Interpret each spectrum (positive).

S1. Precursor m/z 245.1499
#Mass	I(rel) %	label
130.0500	100	C5H8NO3+ (piece *C(CCC(N)=O)C(=O)O)
129.0660	31	C5H9N2O2+
147.0766	30	C5H11N2O3+ (piece *NC(CCC(N)=O)C(=O)O)
84.0446	22	C4H6NO+
116.1071	13	C6H14NO+ (piece *NC(=O)CCCCC)
83.0606	12	C4H7N2+
71.0859	9	C5H11+ (piece *CCCCC)
99.0806	8	C6H11O+ (piece *C(=O)CCCCC)
101.0711	7	C4H9N2O+
Assignment: Level 2: C11H20N2O4 | [M+H]+ | CCCCCC(=O)NC(CCC(N)=O)C(=O)O A positional isomer or stereoisomer could give the same spectrum. Eluted at 124 s.

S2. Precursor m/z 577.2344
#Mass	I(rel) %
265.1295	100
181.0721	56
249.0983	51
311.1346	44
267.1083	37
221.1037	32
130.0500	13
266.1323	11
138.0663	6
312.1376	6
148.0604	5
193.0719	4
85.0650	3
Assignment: Not annotated. Eluted at 124 s.

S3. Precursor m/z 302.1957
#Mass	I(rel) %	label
99.0805	100	C6H11O+
302.1959	79	C15H28NO5+ (precursor)
81.0701	48	C6H9+
85.0286	15	C4H5O2+
60.0813	14	C3H10N+
243.1228	11	C12H19O5+ (C3H9N lost)
159.1021	6	C8H15O3+
141.0910	4
145.0497	4
144.1020	4
Assignment: Likely formula C15H27NO5 ([M+H]+, ion C15H28NO5+). (p = 0.94). Eluted at 125 s.
Chance of each structure for C15H27NO5 [M+H]+: CC1CCCC(CC(=O)OC(CC(=O)[O-])C[N+](C)(C)C)O1 (in silico): 12% | CCC1CCC(CC(=O)OC(CC(=O)[O-])C[N+](C)(C)C)O1 (in silico): 3% | none of these: 85%

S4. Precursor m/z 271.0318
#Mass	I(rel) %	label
156.0115	100	C6H6NO2S+ (piece *S(=O)(=O)c1ccc(N)cc1)
108.0445	32	C6H6NO+
92.0496	20	C6H6N+ (piece *c1ccc(N)cc1)
271.0317	10	C9H11N4O2S2+ (precursor)
116.0278	3	C3H6N3S+
Assignment: Neutral formula C9H10N4O2S2 ([M+H]+); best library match sulfamethizole, SMILES Cc1nnc(NS(=O)(=O)c2ccc(N)cc2)s1. Eluted at 126 s.

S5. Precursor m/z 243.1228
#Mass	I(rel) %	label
125.0598	100	C7H9O2+
225.1124	77	C12H17O4+ (H2O lost)
143.0704	64	C7H11O3+
161.0961	58	C11H13O+ (CH6O4 lost)
69.0703	51	C5H9+
119.0856	36	C9H11+
165.0912	34	C10H13O2+ (C2H6O3 lost)
207.1019	34	C12H15O3+ (2 H2O lost)
189.0912	34	C12H13O2+ (3 H2O lost)
179.1068	32	C11H15O2+ (CH2O2 + H2O lost)
109.0285	28	C6H5O2+
141.1023	25
183.1016	24	C10H15O3+ (C2H4O2 lost)
147.0806	24	C10H11O+ (C2H8O4 lost)
133.1012	24	C10H13+
97.0649	22	C6H9O+
243.1231	22	C12H19O5+ (precursor)
225.1599	18
79.0545	15	C6H7+
137.0962	15	C9H13O+
81.0337	13	C5H5O+
91.0543	13	C7H7+
197.1649	12
130.0500	10
86.0966	10
115.0754	10	C6H11O2+
161.0816	9	C7H13O4+ (C5H6O lost)
72.0812	9
121.1013	9	C9H13+
158.0926	8
117.0700	8	C9H9+
105.0700	8	C8H9+
67.0546	8	C5H7+
111.0441	7	C6H7O2+
184.0426	7
81.0701	6	C6H9+
Assignment: The ion is C12H19O5+. (p = 1.00). Eluted at 126 s.

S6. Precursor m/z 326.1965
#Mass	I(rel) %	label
85.0286	100	C4H5O2+
326.1962	76	C17H28NO5+ (precursor)
165.0912	58	C10H13O2+
147.0806	32	C10H11O+
137.0962	22	C9H13O+
119.0856	21	C9H11+
84.0810	15	C5H10N+
60.0813	14	C3H10N+
123.0805	12	C8H11O+
107.0492	11	C7H7O+
127.1231	10
267.1225	10	C14H19O5+ (C3H9N lost)
105.0700	10	C8H9+
183.1015	7	C10H15O3+
79.0545	6	C6H7+
144.1021	5	C7H14NO2+
91.0543	5	C7H7+
100.0758	5	C5H10NO+
95.0856	4	C7H11+
93.0700	4
97.1013	3
Assignment: [M+H]+ of CAR 10:3;O, C17H27NO5 (rule-based lipid annotation). Eluted at 127 s.

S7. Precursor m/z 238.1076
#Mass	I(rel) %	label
120.0657	100	C4H10NO3+ (piece *NC(C(=O)O)C(C)O)
91.0544	68	C7H7+ benzyl/tropylium
102.0551	66	C4H8NO2+
74.0604	52	C3H8NO+
56.0501	19	C3H6N+
238.1077	9	C12H16NO4+ (precursor)
220.0972	8	C12H14NO3+ (H2O lost)
192.1018	7	C11H14NO2+ (CH2O2 lost)
163.0754	7
135.0806	4
107.0856	4
93.0700	4
174.0912	4	C11H12NO+ (CH2O2 + H2O lost)
121.0640	4
159.1172	3
219.1373	3
Assignment: [M+H]+ of C12H15NO4; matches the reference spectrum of CC(O)C(NC(=O)Cc1ccccc1)C(=O)O. Eluted at 127 s.

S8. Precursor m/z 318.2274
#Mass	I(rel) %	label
85.0286	100	C4H5O2+
318.2272	75	C16H32NO5+ (precursor)
94.0322	34
241.1438	30	C13H21O4+ (C3H11NO lost)
77.0059	30
139.1119	25	C9H15O+
60.0813	15	C3H10N+
111.1170	13	C8H15+
69.0703	11	C5H9+
155.0705	8	C8H11O3+
171.0654	5	C8H11O4+
109.1013	5	C8H13+
110.1046	4
121.1013	3
144.1021	3
97.1013	3
157.1228	3
Assignment: [M+H]+ of CAR 9:0;O, C16H31NO5 (rule-based lipid annotation). The places of the oxygens and of any double bond are not determined. Eluted at 128 s.

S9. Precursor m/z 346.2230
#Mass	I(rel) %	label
346.2230	100	C17H32NO6+ (precursor)
125.0962	33	C8H13O+
85.0286	33	C4H5O2+
143.1068	30	C8H15O2+
81.0701	23	C6H9+
99.0806	22	C6H11O+
60.0813	19	C3H10N+
107.0857	16	C8H11+
185.1175	13	C10H17O3+
97.1013	9	C7H13+
167.1069	8	C10H15O2+
144.0445	6	C9H6NO+
67.0546	6	C5H7+
79.0545	6	C6H7+
269.1385	5	C14H21O5+ (C3H11NO lost)
71.0859	5	C5H11+
86.0967	4	C5H12N+
169.0862	4	C9H13O3+
144.1015	4	C7H14NO2+
116.0708	4	C5H10NO2+
85.0650	4	C5H9O+
145.0497	4	C6H9O4+
55.0548	4	C4H7+
121.1012	4	C9H13+
130.0500	3	C5H8NO3+
287.1484	3	C14H23O6+ (C3H9N lost)
93.0701	3	C7H9+
149.0965	3	C10H13O+
95.0856	3	C7H11+
57.0340	3	C3H5O+
165.0912	3	C10H13O2+
76.0760	3	C3H10NO+
122.0271	3
119.0854	3	C9H11+
147.0805	2	C10H11O+
70.0655	2	C4H8N+
Assignment: Level 3: CAR 10:1;O2 | C17H31NO6 | [M+H]+. Only the carbons, unsaturation and extra oxygens of the chain are known. Eluted at 128 s.

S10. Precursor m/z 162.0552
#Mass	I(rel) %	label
118.0652	100	C8H8N+ (CO2 lost)
162.0552	57	C9H8NO2+ (precursor)
144.0446	15	C9H6NO+ (H2O lost)
116.0496	6	C8H6N+ (CH2O2 lost)
119.0687	5
105.0337	5
91.0544	5	C7H7+ (C2HNO2 lost)
134.0602	3	C8H8NO+ (CO lost)
Assignment: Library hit: Indole-3-carboxylic acid; C9H7NO2; [M+H]+; O=C(O)c1c[nH]c2ccccc12. No standard was run, so an isomer is possible. Class: Organoheterocyclic compounds > Indoles and derivatives. Eluted at 129 s.

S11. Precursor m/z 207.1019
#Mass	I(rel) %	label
105.0336	100	C7H5O+
161.0963	74	C11H13O+ (CH2O2 lost)
147.0806	65	C10H11O+ (C2H4O2 lost)
189.0913	53	C12H13O2+ (H2O lost)
119.0856	46	C9H11+ (C3H4O3 lost)
207.1005	38	C12H15O3+ (precursor)
143.0857	27	C11H11+ (CH2O2 + H2O lost)
105.0700	23	C8H9+
91.0543	22	C7H7+
133.1013	21	C10H13+ (C2H2O3 lost)
142.1228	21
107.0492	19	C7H7O+
117.0700	18	C9H9+ (C3H6O3 lost)
147.1169	17
129.0911	16
125.0599	15	C7H9O2+ (C5H6O lost)
111.0442	15	C6H7O2+ (C6H8O lost)
79.0545	13	C6H7+
131.0492	13	C9H7O+ (C3H8O2 lost)
165.0910	13	C10H13O2+ (C2H2O lost)
73.0652	13	C4H9O+
59.0497	12	C3H7O+
190.0500	12
137.0964	11	C9H13O+ (C3H2O2 lost)
112.0758	11
67.0546	11	C5H7+
123.0805	10	C8H11O+ (C4H4O2 lost)
162.1278	10
129.0701	10	C10H9+ (C2H6O3 lost)
83.0857	10	C6H11+
81.0701	10	C6H9+
95.0493	10	C6H7O+
171.0806	9	C12H11O+ (2 H2O lost)
95.0856	9	C7H11+
162.0552	9
93.0700	9	C7H9+
Assignment: The ion is C12H15O3+. (p = 1.00). Eluted at 130 s.

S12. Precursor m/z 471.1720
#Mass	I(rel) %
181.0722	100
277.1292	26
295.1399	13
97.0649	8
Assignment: No annotation. Eluted at 132 s.

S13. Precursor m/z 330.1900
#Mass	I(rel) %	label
85.0286	100	C4H5O2+
330.1913	68	C16H28NO6+ (precursor)
151.0756	60	C9H11O2+
123.0806	32	C8H11O+
60.0813	24	C3H10N+
225.1124	18	C12H17O4+
137.0347	13
95.0856	9	C7H11+
109.1013	9	C8H13+
105.0700	9	C8H9+
81.0701	8	C6H9+
253.1074	8	C13H17O5+ (C3H11NO lost)
144.1020	6	C7H14NO2+
130.0500	6	C5H8NO3+
86.0319	6
169.0862	5	C9H13O3+
271.1176	5	C13H19O6+ (C3H9N lost)
165.0912	5	C10H13O2+
133.0650	5	C9H9O+
107.0856	5	C8H11+
141.0911	4	C8H13O2+
137.0962	4	C9H13O+
84.0446	4
152.0793	3
79.0545	3
Assignment: CAR 9:2;O2, C16H27NO6, [M+H]+; acylcarnitine by its class-specific fragments. Eluted at 132 s.

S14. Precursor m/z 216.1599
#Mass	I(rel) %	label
216.1598	100	C11H22NO3+ (precursor)
180.1385	69	C11H18NO+ (2 H2O lost)
126.0915	35	C7H12NO+ (C4H10O2 lost)
83.0857	21	C6H11+
95.0856	12	C7H11+
152.1436	11	C10H18N+ (CH2O2 + H2O lost)
130.0653	11
55.0548	10	C4H7+
198.1488	9	C11H20NO2+ (H2O lost)
137.1326	8	C10H17+ (CH5NO3 lost)
153.0912	8	C9H13O2+ (C2H9NO lost)
151.0756	7
137.0599	7
81.0701	7	C6H9+
170.1179	7	C9H16NO2+ (C2H6O lost)
93.0700	6	C7H9+
82.0654	6	C5H8N+
86.0966	6	C5H12N+
85.0286	6	C4H5O2+
123.0806	5	C8H11O+ (C3H11NO2 lost)
197.0808	5
169.0862	5
76.0396	4	C2H6NO2+
105.0700	4	C8H9+
135.0806	4	C9H11O+ (C2H11NO2 lost)
141.0912	4	C8H13O2+ (C3H9NO lost)
133.0648	4
91.0543	4	C7H7+
107.0856	4	C8H11+
151.1119	4	C10H15O+ (CH7NO2 lost)
125.0963	4	C8H13O+ (C3H9NO2 lost)
79.0545	4	C6H7+
69.0703	4	C5H9+
135.1169	4	C10H15+ (CH7NO3 lost)
169.1051	3
109.0651	3	C7H9O+
Assignment: The ion is C11H22NO3+. (p = 1.00). Eluted at 133 s.

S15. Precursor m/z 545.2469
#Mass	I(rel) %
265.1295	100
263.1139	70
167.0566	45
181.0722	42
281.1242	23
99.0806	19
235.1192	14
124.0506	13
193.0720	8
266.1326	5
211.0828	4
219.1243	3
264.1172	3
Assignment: Unknown. Eluted at 135 s.

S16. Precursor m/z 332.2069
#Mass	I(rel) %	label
332.2068	100	C16H30NO6+ (precursor)
85.0286	72	C4H5O2+
189.1123	68	C9H17O4+
125.0962	46	C8H13O+
171.1018	35	C9H15O3+
97.1013	24	C7H13+
60.0813	24	C3H10N+
273.1332	19	C13H21O6+ (C3H9N lost)
153.0912	14	C9H13O2+
143.1068	9	C8H15O2+
144.1020	6	C7H14NO2+
83.0858	6	C6H11+
216.0883	5
107.0857	5	C8H11+
109.1013	4	C8H13+
255.1229	3	C13H19O5+ (C3H11NO lost)
227.1286	3	C12H19O4+
55.0548	3	C4H7+
93.0700	3
67.0547	3
69.0339	3
190.1156	3
Assignment: acylcarnitine; CAR 9:1;O2; C16H29NO6; [M+H]+. Eluted at 135 s.

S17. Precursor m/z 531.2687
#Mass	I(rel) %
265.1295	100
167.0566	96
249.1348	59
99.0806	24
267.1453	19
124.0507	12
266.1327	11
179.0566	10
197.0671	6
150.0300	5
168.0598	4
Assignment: Not annotated. Eluted at 135 s.

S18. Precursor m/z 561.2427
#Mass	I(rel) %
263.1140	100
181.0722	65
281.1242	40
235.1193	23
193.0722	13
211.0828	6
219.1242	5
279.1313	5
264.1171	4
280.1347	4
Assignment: Not annotated. Eluted at 136 s.

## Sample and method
Species: Homo sapiens
Mass spectrometer: Q Exactive
Sample metadata: method: C18 positive ESI, Q Exactive; material: urine; extract: methanol; clinical group: healthy
Project: Amerindians UrbanizationGradient
